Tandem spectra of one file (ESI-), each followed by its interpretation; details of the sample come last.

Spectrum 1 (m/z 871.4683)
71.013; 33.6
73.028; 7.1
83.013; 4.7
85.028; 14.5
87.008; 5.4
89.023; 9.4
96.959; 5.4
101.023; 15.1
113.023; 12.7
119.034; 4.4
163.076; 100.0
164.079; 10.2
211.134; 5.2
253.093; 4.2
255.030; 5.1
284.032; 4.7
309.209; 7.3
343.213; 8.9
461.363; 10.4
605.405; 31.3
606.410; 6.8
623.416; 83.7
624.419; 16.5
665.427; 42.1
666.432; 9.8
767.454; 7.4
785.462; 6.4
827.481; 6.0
Fragment formulas: 623.416 C35H59O9-, 163.076 C10H11O2-. Ion C44H71O17-, likely [M-H]- of C44H72O17; structure open. (p = 0.97). Collision energy 27.5.

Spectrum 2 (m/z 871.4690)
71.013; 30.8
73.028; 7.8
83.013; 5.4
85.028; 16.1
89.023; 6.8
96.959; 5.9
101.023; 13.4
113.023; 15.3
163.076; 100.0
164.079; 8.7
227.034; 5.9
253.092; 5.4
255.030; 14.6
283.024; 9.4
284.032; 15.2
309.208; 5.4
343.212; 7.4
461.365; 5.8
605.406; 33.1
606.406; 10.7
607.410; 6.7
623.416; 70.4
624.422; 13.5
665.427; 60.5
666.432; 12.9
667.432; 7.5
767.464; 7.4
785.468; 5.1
Ion C44H71O17-, likely [M-H]- of C44H72O17; structure open. (p = 0.97). Collision energy 27.5.

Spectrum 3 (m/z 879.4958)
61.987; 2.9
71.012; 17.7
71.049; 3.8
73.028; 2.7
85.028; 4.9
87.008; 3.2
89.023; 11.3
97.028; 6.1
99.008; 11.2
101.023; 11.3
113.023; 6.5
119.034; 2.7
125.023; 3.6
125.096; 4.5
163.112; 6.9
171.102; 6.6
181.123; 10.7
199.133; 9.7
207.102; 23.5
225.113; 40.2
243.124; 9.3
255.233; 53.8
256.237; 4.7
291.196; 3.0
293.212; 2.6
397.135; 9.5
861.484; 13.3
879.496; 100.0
Assigned ions: 861.484 C43H73O17-, 255.233 C16H31O2-, 225.113 C12H17O4-, 207.102 C12H15O3-, 199.133 C11H19O3-, 181.123 C11H17O2-. Ion C43H75O18-, likely [M-H]- of C43H76O18; structure open. (p = 0.90). Collision energy 27.5.

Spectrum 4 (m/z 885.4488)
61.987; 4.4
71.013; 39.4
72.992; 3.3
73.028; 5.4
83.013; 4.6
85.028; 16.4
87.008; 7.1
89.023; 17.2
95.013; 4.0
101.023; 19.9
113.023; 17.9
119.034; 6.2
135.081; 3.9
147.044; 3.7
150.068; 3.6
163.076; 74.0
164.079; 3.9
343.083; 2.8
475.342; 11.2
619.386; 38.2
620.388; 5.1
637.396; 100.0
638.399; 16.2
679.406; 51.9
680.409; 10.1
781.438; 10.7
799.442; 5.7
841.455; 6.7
Fragments: 781.438 C41H65O14-, 679.406 C37H59O11-, 637.396 C35H57O10-, 619.386 C35H55O9-, 475.342 C29H47O5-, 163.076 C10H11O2-. Ion C44H69O18-, likely [M-H]- of C44H70O18; structure open. (p = 0.97). Collision energy 27.5.

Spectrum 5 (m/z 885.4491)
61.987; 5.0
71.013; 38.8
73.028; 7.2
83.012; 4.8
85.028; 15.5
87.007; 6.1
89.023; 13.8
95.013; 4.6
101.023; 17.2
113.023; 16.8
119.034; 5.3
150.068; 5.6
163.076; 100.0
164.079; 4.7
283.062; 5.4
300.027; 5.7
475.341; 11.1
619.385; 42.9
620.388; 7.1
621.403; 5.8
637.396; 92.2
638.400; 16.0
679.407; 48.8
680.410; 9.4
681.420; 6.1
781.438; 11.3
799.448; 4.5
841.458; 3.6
Main product ions: 781.438 C41H65O14-, 679.407 C37H59O11-, 637.396 C35H57O10-, 619.385 C35H55O9-, 475.341 C29H47O5-, 163.076 C10H11O2-. Ion C44H69O18-, likely [M-H]- of C44H70O18; structure open. (p = 0.97). Collision energy 27.5.

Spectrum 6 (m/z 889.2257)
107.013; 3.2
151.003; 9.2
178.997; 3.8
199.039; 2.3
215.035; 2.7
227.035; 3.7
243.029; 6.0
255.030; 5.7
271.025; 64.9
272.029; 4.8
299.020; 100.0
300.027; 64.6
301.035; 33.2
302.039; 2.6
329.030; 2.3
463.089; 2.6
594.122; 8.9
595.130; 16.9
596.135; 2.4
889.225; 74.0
Main product ions: 595.130 C26H27O16-, 301.035 C15H9O7-, 243.029 C13H7O5-. Ion C37H45O25-, likely [M-H]- of C37H46O25; structure open. Likely class: Flavonoids. (p = 0.94). Collision energy 27.5.

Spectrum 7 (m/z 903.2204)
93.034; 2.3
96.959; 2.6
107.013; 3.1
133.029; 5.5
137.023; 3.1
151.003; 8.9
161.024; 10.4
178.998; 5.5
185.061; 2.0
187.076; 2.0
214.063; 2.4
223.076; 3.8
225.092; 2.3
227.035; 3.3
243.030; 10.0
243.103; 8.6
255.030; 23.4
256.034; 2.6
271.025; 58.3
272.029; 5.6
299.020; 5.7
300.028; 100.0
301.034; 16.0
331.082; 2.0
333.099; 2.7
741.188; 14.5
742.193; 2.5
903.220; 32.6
Ion C41H43O23-, likely [M-H]- of C41H44O23; structure open. Likely class: Flavonoids. (p = 0.97). Collision energy 27.5.

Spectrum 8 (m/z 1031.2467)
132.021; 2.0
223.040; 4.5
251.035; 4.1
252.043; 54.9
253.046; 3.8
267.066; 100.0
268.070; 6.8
Ion formula C50H47O24-; adduct and structure open. Likely class: Isoflavonoids. (p = 1.00). Collision energy 27.5.
Chance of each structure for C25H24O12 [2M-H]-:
  6'-Malonyl Ononin, COc1ccc(-c2coc3cc(OC4OC(COC(=O)CC(=O)O)C(O)C(O)C4O)ccc3c2=O)cc1, p=0.30
  not listed, p=0.70

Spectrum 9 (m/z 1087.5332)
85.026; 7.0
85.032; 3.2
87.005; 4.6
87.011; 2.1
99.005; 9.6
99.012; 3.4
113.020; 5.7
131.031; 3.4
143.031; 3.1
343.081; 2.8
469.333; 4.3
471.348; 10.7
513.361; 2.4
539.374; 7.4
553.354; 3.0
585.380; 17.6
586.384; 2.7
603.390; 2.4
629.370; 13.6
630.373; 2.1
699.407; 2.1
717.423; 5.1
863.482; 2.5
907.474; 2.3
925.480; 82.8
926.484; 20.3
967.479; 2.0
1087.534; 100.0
Main product ions: 925.480 C47H73O18-, 717.423 C40H61O11-, 629.370 C36H53O9-, 471.348 C30H47O4-, 469.333 C30H45O4-. Ion C53H83O23-, likely [M-H]- of C53H84O23; structure open. Likely class: Prenol lipids. (p = 0.94). Collision energy 27.5.
Chance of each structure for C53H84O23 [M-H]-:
  CC1(C)CCC2(C(=O)OC3OC(CO)C(O)C(O)C3O)CCC3(C)C(=CCC4C5(C)CCC(OC6OC(C(=O)O)C(O)C(OC7OC(CO)C(O)C(O)C7O)C6OC6OC(CO)C(O)C6O)C(C)(C)C5CCC43C)C2C1, p=0.30
  Kalopanax-Saponin F, CC1(C)CCC2(C(=O)OC3OC(CO)C(O)C(O)C3O)CCC3(C)C(=CCC4C5(C)CCC(OC6OC(C(=O)O)C(O)C(OC7OC(CO)C(O)C(O)C7O)C6OC6OCC(O)C(O)C6O)C(C)(C)C5CCC43C)C2C1, p=0.18
  CC1(C)CCC2(C(=O)OC3OC(CO)C(O)C(O)C3O)CCC3(C)C(=CCC4C5(C)CCC(OC6OC(C(=O)O)C(O)C(OC7OCC(O)C(O)C7O)C6OC6OC(CO)C(O)C(O)C6O)C(C)(C)C5CCC43C)C2C1, p=0.06
  CC1(C)CCC2(C(=O)OC3OC(CO)C(O)C(O)C3O)CCC3(C)C(=CCC4C5(C)CCC(OC6OC(C(=O)O)C(O)C(O)C6OC6OC(CO)C(O)C(O)C6OC6OCC(O)C(O)C6O)C(C)(C)C5CCC43C)C2C1, p=0.04
  not listed, p=0.42
